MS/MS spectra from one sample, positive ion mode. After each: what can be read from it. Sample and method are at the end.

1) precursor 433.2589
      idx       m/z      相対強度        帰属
        1  223.1330        77 C13H19O3+
        2  205.1225        38 C13H17O2+
        3  193.1225        24 C12H17O2+
        4  191.1068        51 C12H15O2+
        5  167.1070        29 C10H15O2+
        6  163.1120        41 C11H15O+
        7  151.1120        18 C10H15O+
        8  151.0756        15 C9H11O2+
        9  149.0964       100 C10H13O+
       10  147.1171        22 C11H15+
       11  145.1014        72 C11H13+
       12  135.1169        29 C10H15+
       13  135.0806        15 C9H11O+
       14  133.1013        36 C10H13+
       15  131.0857        98 C10H11+
       16  121.1013        23  C9H13+
       17  121.0650        19  C8H9O+
       18  119.0857        20  C9H11+
       19  107.0857        23  C8H11+
       20  105.0700        24   C8H9+
       21   93.0701        28   C7H9+
       22   91.0544        14   C7H7+
Interpretation: The ion is C25H37O6+. (p = 1.00). RT 10.0 min.

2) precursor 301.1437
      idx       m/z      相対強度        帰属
        1  301.1438        90 C18H21O4+ precursor
        2  283.1333         7 C18H19O3+ (H2O lost)
        3  273.1487        21 C17H21O3+ (CO lost)
        4  255.1381        25 C17H19O2+ (CH2O2 lost)
        5  245.0811        14 C14H13O4+ (C4H8 lost)
        6  241.1225        41 C16H17O2+ (C2H4O2 lost)
        7  233.0811        12 C13H13O4+ (C5H8 lost)
        8  231.0656         9 C13H11O4+ (C5H10 lost)
        9  227.1432         7 C16H19O+ (C2H2O3 lost)
       10  213.1274        12 C15H17O+ (C3H4O3 lost)
       11  213.0918         7 C14H13O2+ (C4H8O2 lost)
       12  199.1119         7 C14H15O+
       13  199.0754        11 C13H11O2+
       14  187.0755         8 C12H11O2+
       15  185.0962         7 C13H13O+
       16  175.0755        16 C11H11O2+
       17  173.0962         7 C12H13O+
       18  171.0806         9 C12H11O+
       19  159.0806         8 C11H11O+
       20  131.0856         6 C10H11+
       21  121.0649       100  C8H9O+
       22   95.0492        49  C6H7O+
Interpretation: The ion is C18H21O4+. (p = 1.00). RT 9.9 min.

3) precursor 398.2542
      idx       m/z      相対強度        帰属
        1  349.2017        74 C20H29O5+ (CH7NO lost)
        2  207.1380        32 C13H19O2+
        3  193.1226       100 C12H17O2+
        4  175.1120        36 C12H15O+
        5  171.1017        32 C9H15O3+
        6  157.0861        35 C8H13O3+
        7  151.1119        80 C10H15O+
        8  149.0963        42 C10H13O+
        9  147.1170        55 C11H15+
       10  139.0755        56 C8H11O2+
       11  133.1013        74 C10H13+
       12  131.0857        30 C10H11+
       13  125.0599        49 C7H9O2+
       14  121.1014        27  C9H13+
       15  119.0858        32  C9H11+
       16  111.0806        32 C7H11O+
       17  107.0856        39  C8H11+
       18  105.0701        34   C8H9+
       19   97.0650        67  C6H9O+
       20   93.0701        43   C7H9+
       21   81.0701        27   C6H9+
       22   79.0545        34   C6H7+
Interpretation: Ion formula probably C21H36NO6+. (p = 0.86). RT 10.0 min.

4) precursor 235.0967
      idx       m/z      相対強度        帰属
        1  235.0965         4 C13H15O4+ precursor
        2  207.1017        28 C12H15O3+ (CO lost)
        3  191.1066         7
        4  176.0831         3
        5  175.0754       100 C11H11O2+ (C2H4O2 lost)
        6  165.0911        18 C10H13O2+ (C3H2O2 lost)
        7  147.0804        41 C10H11O+ (C3H4O3 lost)
        8  119.0856        14  C9H11+
        9  109.0648         5
       10   91.0543         8   C7H7+
Interpretation: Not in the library, but it fragments like 5-Methylmellein (Cc1ccc(O)c2c1CC(C)OC2=O) offset by +42.0106 = +C2H2O. Ion C13H15O4+, neutral C13H14O4. Most simply an acetyl group added, position undetermined. Treat the relationship as a lead only. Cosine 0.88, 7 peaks. RT 9.9 min.

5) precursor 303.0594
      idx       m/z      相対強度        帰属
        1  285.2427        11
        2  229.0224         6 C10H14BrO+ (C3H6O2 lost)
        3  223.1331        72 C13H19O3+ (HBr lost)
        4  205.1225        30 C13H17O2+ (H3BrO lost)
        5  191.1067        35 C12H15O2+
        6  173.0963         6 C12H13O+
        7  167.0704         6 C9H11O3+
        8  163.1119        32 C11H15O+
        9  149.0962        78 C10H13O+
       10  145.1013        64 C11H13+
       11  131.0856       100 C10H11+
       12  121.1012        16  C9H13+
       13  121.0649        11  C8H9O+
       14  109.1012         6  C8H13+
       15  107.0856        14  C8H11+
       16  107.0492         5  C7H7O+
       17  105.0699         9   C8H9+
       18   95.0856        10  C7H11+
       19   93.0700         9   C7H9+
       20   85.1013         5  C6H13+
       21   81.0701         6   C6H9+
       22   79.0545         6   C6H7+
Interpretation: Ion C13H20BrO3+, likely [M+H]+ of C13H19BrO3; structure open. (p = 0.91). RT 9.9 min.

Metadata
Source given for the study: Ocean Environmental Samples
Mass spectrometer: Q Exactive
Sample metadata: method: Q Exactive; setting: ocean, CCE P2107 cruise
Data set: 220420 CCEP2107JA EnvMetabOrbi
Tags: Ocean
Accession: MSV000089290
